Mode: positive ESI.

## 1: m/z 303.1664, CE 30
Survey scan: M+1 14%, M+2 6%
40-100%: 86.0964 [C5H12N+]
10-40%: 127.0502 [C5H7N2O2+ loss of C7H16N2O3], 155.0452 [C6H7N2O3+ loss of C6H16N2O2], 172.0719 [C6H10N3O3+ loss of C6H13NO2], 183.1129 [C9H15N2O2+ loss of C3H8N2O3], 240.1343 [C11H18N3O3+ loss of CH5NO2]
0-10%: 70.0651 [C4H8N+], 84.0445 [C4H6NO+], 84.0808 [C5H10N+], 115.0502 [C4H7N2O2+ loss of C8H16N2O3], 129.1022 [C6H13N2O+ loss of C6H10N2O4], 143.1180 [C7H15N2O+ loss of C5H8N2O4], 189.1230 [C8H17N2O3+ loss of C4H6N2O2], 190.8727
What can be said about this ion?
Likely formula C12H22N4O5 ([M+H]+, ion C12H23N4O5+). Retention time: 2.4 min.

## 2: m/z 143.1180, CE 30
40-100%: 86.0964 [C5H12N+ loss of C2H3NO]
10-40%: 69.0699 [C5H9+ loss of C2H6N2O], 75.0553 [C2H7N2O+ loss of C5H8], 98.0601 [C5H8NO+ loss of C2H7N], 125.0233, 143.1177 [C7H15N2O+ precursor]
0-10%: 97.0285, 98.9709, 113.9636, 114.9652, 117.9799, 120.0235, 126.0548, 126.0910 [C7H12NO+ loss of NH3]
Best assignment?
The ion is C7H15N2O+. Possibly formed in the source. Retention time: 2.4 min.

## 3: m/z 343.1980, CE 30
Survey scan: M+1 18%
40-100%: 72.0808 [C4H10N+], 116.0706 [C5H10NO2+], 187.1076 [C8H15N2O3+ loss of C7H12N2O2], 201.1233 [C9H17N2O3+ loss of C6H10N2O2]
10-40%: 70.0652 [C4H8N+], 102.0549 [C4H8NO2+], 155.0814 [C7H11N2O2+ loss of C8H16N2O3], 227.1028 [C10H15N2O4+ loss of C5H12N2O], 229.1182 [C10H17N2O4+ loss of C5H10N2O], 244.1291 [C10H18N3O4+ loss of C5H9NO]
0-10%: 127.0867 [C6H11N2O+]
What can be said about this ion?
Likely formula C15H26N4O5 ([M+H]+, ion C15H27N4O5+). Retention time: 2.4 min.

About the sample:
Organism: Lacticaseibacillus casei
Acquired on: Thermo Orbitrap Exploris 120
Material: bacterial cells
Method: positive ion mode, reversed phase
Treatment: hydrogen peroxide oxidative stress
Medium: MRS
Time: 2 hours
Genotype: wild type
Dose: 1.5 mM
Data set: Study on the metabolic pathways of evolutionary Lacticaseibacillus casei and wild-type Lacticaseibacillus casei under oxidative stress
